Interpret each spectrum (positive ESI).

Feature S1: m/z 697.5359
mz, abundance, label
107.085, 5, C8H11+
118.123, 14, C6H16NO+
123.080, 4, C8H11O+
135.117, 21, C10H15+
153.128, 98, C10H17O+
154.131, 4, 
169.134, 75, C9H17N2O+
171.138, 32, C10H19O2+
195.113, 6, C10H15N2O2+
212.164, 5, C12H22NO2+
222.149, 16, C13H20NO2+
240.160, 16, C13H22NO3+
321.254, 100, C19H33N2O2+
322.258, 11, 
339.264, 44, C19H35N2O3+
340.268, 4, 
491.385, 28, C29H51N2O4+
509.395, 18, C29H53N2O5+
510.397, 4, 
661.515, 4, 
679.527, 53, C39H71N2O7+ (H2O lost)
680.528, 11, 
Best ion formula, uncertain: C39H73N2O8+. This ion alone may not settle the call. Elutes at 499 s.

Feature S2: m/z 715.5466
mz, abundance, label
100.112, 5, C6H14N+
118.123, 45, C6H16NO+
135.117, 9, C10H15+
153.128, 61, C10H17O+
169.134, 23, C9H17N2O+
171.138, 19, C10H19O2+
187.144, 5, C9H19N2O2+
194.154, 4, 
212.165, 52, C12H22NO2+
213.168, 4, 
222.149, 5, C13H20NO2+
230.175, 3, 
240.160, 100, C13H22NO3+
241.163, 8, 
258.170, 8, C13H24NO4+
321.254, 50, C19H33N2O2+
322.257, 5, 
339.265, 15, C19H35N2O3+
491.385, 13, 
509.395, 9, C29H53N2O5+
679.526, 22, C39H71N2O7+ (2 H2O lost)
680.530, 7, 
Ion C39H75N2O9+, likely [M+H]+ of C39H74N2O9; structure open. Elutes at 497 s.

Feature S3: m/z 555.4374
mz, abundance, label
100.112, 10, C6H14N+
118.123, 100, C6H16NO+
123.042, 5, 
123.081, 4, 
153.128, 34, C10H17O+
169.134, 34, C9H17N2O+
181.159, 39, C12H21O+
187.144, 6, C9H19N2O2+
212.165, 12, C12H22NO2+
240.160, 12, C13H22NO3+
240.196, 19, C14H26NO2+
268.191, 17, C15H26NO3+
270.243, 5, C16H32NO2+
298.274, 3, 
321.254, 33, C19H33N2O2+
322.258, 3, 
339.265, 8, C19H35N2O3+
349.285, 53, C21H37N2O2+
350.289, 8, 
367.296, 14, C21H39N2O3+
519.416, 43, C31H55N2O4+ (2 H2O lost)
520.419, 8, 
Ion C31H59N2O6+, likely [M+H]+ of C31H58N2O6; structure open. Elutes at 508 s.

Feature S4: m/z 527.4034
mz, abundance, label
100.112, 11, C6H14N+
118.123, 100, C6H16NO+
123.080, 4, 
128.107, 3, 
133.086, 5, 
135.117, 5, C10H15+
153.128, 80, C10H17O+
154.131, 6, 
169.134, 37, C9H17N2O+
187.144, 9, C9H19N2O2+
211.144, 4, 
212.165, 29, C12H22NO2+
213.168, 3, 
240.160, 33, C13H22NO3+
241.163, 3, 
270.243, 6, C16H32NO2+
321.254, 90, C19H33N2O2+
322.257, 14, 
339.265, 21, C19H35N2O3+
340.268, 4, 
491.385, 42, C29H51N2O4+ (2 H2O lost)
492.389, 10, 
Ion C29H55N2O6+, likely [M+H]+ of C29H54N2O6; structure open. Elutes at 499 s.

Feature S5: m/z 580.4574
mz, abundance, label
109.065, 7, C7H9O+
111.081, 5, C7H11O+
115.076, 4, C6H11O2+
119.086, 7, C9H11+
121.065, 13, C8H9O+
123.042, 4, 
123.080, 9, C8H11O+
127.076, 3, 
153.091, 4, C9H13O2+
175.112, 8, C12H15O+
193.123, 100, C12H17O2+
194.126, 6, 
211.133, 12, C12H19O3+
217.195, 4, C16H25+
223.169, 5, C14H23O2+
235.206, 14, C16H27O+
247.169, 7, C16H23O2+
253.216, 13, C16H29O2+
265.180, 10, C16H25O3+
481.367, 6, C32H49O3+ (C2H13NO3 lost)
499.378, 16, C32H51O4+ (C2H11NO2 lost)
517.388, 14, C32H53O5+ (C2H9NO lost)
Best ion formula, uncertain: C34H62NO6+. Elutes at 503 s.

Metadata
Organism or sample type: Variovorax sp. YR750
MS platform: Q Exactive
Preparation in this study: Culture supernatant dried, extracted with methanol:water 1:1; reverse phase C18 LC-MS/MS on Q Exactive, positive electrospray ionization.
Medium: R2A
Method: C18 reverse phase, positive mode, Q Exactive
Extract: methanol-water (1:1)
Material: culture supernatant
Strain: Variovorax sp. YR750
Data set: Populus trees 153 microbial isolates
